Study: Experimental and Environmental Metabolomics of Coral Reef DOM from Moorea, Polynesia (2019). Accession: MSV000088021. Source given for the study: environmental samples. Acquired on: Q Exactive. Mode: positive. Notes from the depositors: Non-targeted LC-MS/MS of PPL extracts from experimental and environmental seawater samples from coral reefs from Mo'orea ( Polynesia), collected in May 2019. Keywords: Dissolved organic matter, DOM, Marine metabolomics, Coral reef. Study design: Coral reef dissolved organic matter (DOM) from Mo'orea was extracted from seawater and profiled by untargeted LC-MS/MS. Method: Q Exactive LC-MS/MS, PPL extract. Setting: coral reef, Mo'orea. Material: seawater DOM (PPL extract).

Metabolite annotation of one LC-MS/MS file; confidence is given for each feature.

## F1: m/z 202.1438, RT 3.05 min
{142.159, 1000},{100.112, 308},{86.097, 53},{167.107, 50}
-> Tentative composition C10H20NO3+. (p = 0.56).
Peak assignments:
- 167.107 = C10H15O2+ (loss of H2O + NH3)
- 100.112 = C6H14N+ (loss of C4H6O3)
- 86.097 = C5H12N+ (loss of C5H8O3)
Chance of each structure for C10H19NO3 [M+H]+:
- 2-(propanoylamino)heptanoic acid, CCCCCC(NC(=O)CC)C(=O)O (14%)
- none of these (86%)

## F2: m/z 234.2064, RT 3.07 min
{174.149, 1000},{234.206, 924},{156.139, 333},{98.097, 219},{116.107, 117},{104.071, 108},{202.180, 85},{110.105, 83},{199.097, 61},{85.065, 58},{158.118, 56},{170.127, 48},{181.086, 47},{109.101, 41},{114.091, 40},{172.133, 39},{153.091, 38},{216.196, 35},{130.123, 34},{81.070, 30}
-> The ion is C12H28NO3+. Likely class: Organooxygen compounds. (p = 1.00).
Peak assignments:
- 234.206 = C12H28NO3+ (precursor)
- 202.180 = C11H24NO2+ (loss of CH4O)
- 174.149 = C9H20NO2+ (loss of C3H8O)
- 156.139 = C9H18NO+ (loss of C3H10O2)
- 116.107 = C6H14NO+ (loss of C6H14O2)
- 114.091 = C6H12NO+ (loss of C6H16O2)
- 109.101 = C8H13+ (loss of C4H15NO3)
- 104.071 = C4H10NO2+ (loss of C8H18O)
- 98.097 = C6H12N+ (loss of C6H16O3)
- 85.065 = C5H9O+ (loss of C7H19NO2)

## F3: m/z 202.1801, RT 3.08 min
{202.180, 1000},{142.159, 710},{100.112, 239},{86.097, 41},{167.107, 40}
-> Likely formula C11H23NO2 ([M+H]+, ion C11H24NO2+). (p = 0.98).
Peak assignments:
- 202.180 = C11H24NO2+ (precursor)
- 142.159 = C9H20N+ (loss of C2H4O2)
- 100.112 = C6H14N+ (loss of C5H10O2)
- 86.097 = C5H12N+ (loss of C6H12O2)

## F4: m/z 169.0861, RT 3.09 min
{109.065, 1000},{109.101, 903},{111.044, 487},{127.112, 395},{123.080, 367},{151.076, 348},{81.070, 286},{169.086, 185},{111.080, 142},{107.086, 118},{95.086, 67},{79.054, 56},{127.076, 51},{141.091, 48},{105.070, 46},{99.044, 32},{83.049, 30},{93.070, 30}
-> The ion is C9H13O3+. (p = 0.99).
Peak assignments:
- 169.086 = C9H13O3+ (precursor)
- 151.076 = C9H11O2+ (loss of H2O)
- 141.091 = C8H13O2+ (loss of CO)
- 127.076 = C7H11O2+ (loss of C2H2O)
- 111.080 = C7H11O+ (loss of C2H2O2)
- 111.044 = C6H7O2+ (loss of C3H6O)
- 109.065 = C7H9O+ (loss of C2H4O2)
- 107.086 = C8H11+ (loss of CH2O3)
- 105.070 = C8H9+ (loss of CH2O2 + H2O)
- 95.086 = C7H11+ (loss of C2H2O3)
- 81.070 = C6H9+ (loss of C3H4O3)
- 79.054 = C6H7+ (loss of C3H6O3)

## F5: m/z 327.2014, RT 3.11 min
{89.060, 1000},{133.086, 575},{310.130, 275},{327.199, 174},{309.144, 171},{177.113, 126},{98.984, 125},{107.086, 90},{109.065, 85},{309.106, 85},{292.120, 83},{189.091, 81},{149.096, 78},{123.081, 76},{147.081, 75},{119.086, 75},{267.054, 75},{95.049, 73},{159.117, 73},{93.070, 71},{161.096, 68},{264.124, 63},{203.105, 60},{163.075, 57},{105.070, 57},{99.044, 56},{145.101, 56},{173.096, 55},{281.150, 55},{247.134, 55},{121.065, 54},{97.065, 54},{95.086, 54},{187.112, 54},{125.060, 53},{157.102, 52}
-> heptaethylene glycol, OCCOCCOCCOCCOCCOCCOCCO; C14H30O8, [M+H]+. No standard was run. Likely class: Organooxygen compounds. (p = 1.00).
Peak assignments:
- 327.199 = C14H31O8+ (precursor)
- 177.113 = C8H17O4+ (*CCOCCOCCOCCO)
- 173.096 = C12H13O+ (loss of C2H18O7)
- 163.075 = C10H11O2+ (loss of C4H20O6)
- 161.096 = C11H13O+ (loss of C3H18O7)
- 159.117 = C12H15+ (loss of C2H16O8)
- 157.102 = C12H13+ (loss of C2H18O8)
- 149.096 = C10H13O+ (loss of C4H18O7)
- 147.081 = C10H11O+ (loss of C4H20O7)
- 145.101 = C11H13+ (loss of C3H18O8)
- 133.086 = C6H13O3+ (*CCOCCOCCO)
- 125.060 = C7H9O2+
- 121.065 = C8H9O+
- 119.086 = C9H11+
- 109.065 = C7H9O+
- 107.086 = C8H11+
- 105.070 = C8H9+
- 99.044 = C5H7O2+
- 97.065 = C6H9O+
- 95.086 = C7H11+
- 95.049 = C6H7O+
- 93.070 = C7H9+
- 89.060 = C4H9O2+ (*CCOCCO)
Chance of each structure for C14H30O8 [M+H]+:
- heptaethylene glycol, OCCOCCOCCOCCOCCOCCOCCO (100%)
- none of these (0%)

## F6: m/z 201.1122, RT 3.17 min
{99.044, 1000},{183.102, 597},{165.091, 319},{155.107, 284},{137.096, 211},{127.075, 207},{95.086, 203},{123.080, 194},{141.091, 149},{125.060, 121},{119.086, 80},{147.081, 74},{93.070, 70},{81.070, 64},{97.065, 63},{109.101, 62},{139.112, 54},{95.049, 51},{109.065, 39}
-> Likely formula C10H16O4 ([M+H]+, ion C10H17O4+). (p = 0.92).
Peak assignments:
- 183.102 = C10H15O3+ (loss of H2O)
- 165.091 = C10H13O2+ (loss of 2 H2O)
- 155.107 = C9H15O2+ (loss of CH2O2)
- 147.081 = C10H11O+ (loss of 3 H2O)
- 141.091 = C8H13O2+ (loss of C2H4O2)
- 139.112 = C9H15O+ (loss of CH2O3)
- 137.096 = C9H13O+ (loss of CH2O2 + H2O)
- 127.075 = C7H11O2+ (loss of C3H6O2)
- 125.060 = C7H9O2+ (loss of C3H8O2)
- 119.086 = C9H11+ (loss of CH6O4)
- 109.101 = C8H13+ (loss of C2H4O4)
- 99.044 = C5H7O2+ (loss of C5H10O2)
- 97.065 = C6H9O+ (loss of C4H8O3)
- 95.086 = C7H11+ (loss of C3H6O4)
- 95.049 = C6H7O+ (loss of C4H10O3)
- 93.070 = C7H9+ (loss of C3H8O4)
- 81.070 = C6H9+ (loss of C4H8O4)
Chance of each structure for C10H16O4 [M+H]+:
- 6,9-dioxo-decanoic acid, CC(=O)CCC(=O)CCCCC(=O)O (16%)
- none of these (84%)

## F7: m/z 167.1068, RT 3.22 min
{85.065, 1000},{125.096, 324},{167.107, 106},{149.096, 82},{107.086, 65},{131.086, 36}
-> The ion is C10H15O2+. (p = 1.00).
Peak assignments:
- 167.107 = C10H15O2+ (precursor)
- 149.096 = C10H13O+ (loss of H2O)
- 125.096 = C8H13O+ (loss of C2H2O)
- 107.086 = C8H11+ (loss of C2H4O2)
- 85.065 = C5H9O+ (loss of C5H6O)

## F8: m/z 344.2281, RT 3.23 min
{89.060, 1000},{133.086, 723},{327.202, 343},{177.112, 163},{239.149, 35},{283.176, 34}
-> heptaethylene glycol, OCCOCCOCCOCCOCCOCCOCCO; C14H30O8, [M+NH4]+. No standard was run. Likely class: Organooxygen compounds. (p = 0.96).
Peak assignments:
- 327.202 = C14H31O8+ (loss of NH3)
- 177.112 = C8H17O4+ (*CCOCCOCCOCCO)
- 133.086 = C6H13O3+ (*CCOCCOCCO)
- 89.060 = C4H9O2+ (*CCOCCO)
Chance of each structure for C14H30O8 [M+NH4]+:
- heptaethylene glycol, OCCOCCOCCOCCOCCOCCOCCO (96%)
- none of these (4%)
